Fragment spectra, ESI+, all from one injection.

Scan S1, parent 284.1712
strong (>30%): 99.044 [C5H7O2+ loss of C6H19NO5]
medium (5-30%): 55.018 [C3H3O+] 73.029 [C3H5O2+] 117.055 [C5H9O3+ loss of C6H17NO4] 137.906 161.081 249.100 249.134 [C11H21O6+ loss of H2O + NH3] 267.145 [C11H23O7+ loss of NH3]
weak (<5%): 89.060 [C4H9O2+ loss of C7H17NO5]
Annotation: Likely formula C11H22O7 ([M+NH4]+, ion C11H26NO7+). It comes off at 3.7 min.
Ranked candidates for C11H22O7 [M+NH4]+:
- 0.10 O=C(O)CCOCCOCCOCCOCCO (in silico)
- 0.05 O=C(CCOCCOCCOCCO)OCCO (in silico)
- 0.85 not listed

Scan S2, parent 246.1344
strong (>30%): 81.070 [C6H9+ loss of C5H11NO5] 109.065 [C7H9O+ loss of C4H11NO4] 123.117 [C9H15+ loss of C2H5NO5] 135.081 [C9H11O+ loss of C2H9NO4] 169.086 [C9H13O3+ loss of C2H7NO2] 193.123 211.133
medium (5-30%): 85.065 [C5H9O+ loss of C6H11NO4] 95.086 [C7H11+ loss of C4H9NO5] 107.086 [C8H11+ loss of C3H9NO5] 111.044 [C6H7O2+ loss of C5H13NO3] 123.081 [C8H11O+ loss of C3H9NO4] 125.096 [C8H13O+ loss of C3H7NO4] 165.128 175.112 183.138 229.108 [C11H17O5+ loss of NH3] 229.144
Annotation: Likely formula C11H16O5 ([M+NH4]+, ion C11H20NO5+). It comes off at 4.8 min.

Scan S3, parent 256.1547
strong (>30%): 111.044 [C6H7O2+ loss of C7H15NO2] 239.128 [C13H19O4+ loss of NH3]
medium (5-30%): 74.096 87.019 111.081 [C7H11O+ loss of C6H11NO3] 112.889 193.123 [C12H17O2+ loss of CH5NO2] 221.118 [C13H17O3+ loss of H2O + NH3]
weak (<5%): 62.995 63.063
Annotation: Ion formula C13H22NO4+; adduct and structure open. It comes off at 5.1 min.

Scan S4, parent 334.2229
strong (>30%): 97.065 [C6H9O+] 101.060 [C5H9O2+] 113.060 [C6H9O2+]
medium (5-30%): 55.055 [C4H7+] 57.034 [C3H5O+] 59.049 [C3H7O+] 69.070 [C5H9+] 73.065 [C4H9O+] 79.054 [C6H7+] 81.070 [C6H9+] 95.086 [C7H11+] 99.044 [C5H7O2+] 109.065 [C7H9O+] 111.044 [C6H7O2+] 111.081 [C7H11O+] 115.076 [C6H11O2+] 123.081 [C8H11O+] 131.071 [C6H11O3+]
Annotation: Likely formula C16H28O6 ([M+NH4]+, ion C16H32NO6+). It comes off at 5.4 min.

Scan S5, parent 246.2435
strong (>30%): 246.243 [precursor]
medium (5-30%): 57.070 [C4H9+ loss of C10H23NO2] 70.065 88.076 106.086 109.065 228.232 [C14H30NO+ loss of H2O]
weak (<5%): 55.908 71.086 [C5H11+ loss of C9H21NO2] 88.994 102.091 123.080 169.086 202.215 233.984
Annotation: Ion formula C14H32NO2+; adduct and structure open. It comes off at 5.5 min.

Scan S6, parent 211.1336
strong (>30%): 119.086 [C9H11+ loss of C3H8O3] 147.117 [C11H15+ loss of CH2O2 + H2O] 151.112 [C10H15O+ loss of C2H4O2]
medium (5-30%): 67.055 [C5H7+ loss of C7H12O3] 69.070 [C5H9+ loss of C7H10O3] 81.070 [C6H9+ loss of C6H10O3] 95.086 [C7H11+ loss of C5H8O3] 107.086 [C8H11+ loss of C4H8O3] 109.066 [C7H9O+ loss of C5H10O2] 109.102 [C8H13+ loss of C4H6O3] 123.081 [C8H11O+ loss of C4H8O2] 123.117 [C9H15+ loss of C3H4O3] 135.081 [C9H11O+ loss of C3H8O2] 153.091 165.129 [C11H17O+ loss of CH2O2] 175.112 [C12H15O+ loss of 2 H2O] 193.123 [C12H17O2+ loss of H2O] 211.133 [precursor]
Annotation: Level 3: related to the [M+H]+ ion of Methyl jasmonate, CCC=CCC1C(=O)CCC1CC(=O)OC, with -CH2 (-14.0157 Da). That gives C12H18O3 ([M+H]+). Suggests one CH2 fewer (demethylated form or lower homolog). Treat the relationship as a lead only. It comes off at 5.5 min.

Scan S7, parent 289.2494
strong (>30%): 226.181 [C13H24NO2+ loss of C2H9NO]
medium (5-30%): 50.046 60.887 86.074 153.802 180.175 [C12H22N+ loss of C3H11NO3] 244.192 [C13H26NO3+ loss of C2H7N] 250.946
Annotation: Ion formula C15H33N2O3+; adduct and structure open. It comes off at 5.5 min.

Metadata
MS platform: Q Exactive
Run type: blank
Study: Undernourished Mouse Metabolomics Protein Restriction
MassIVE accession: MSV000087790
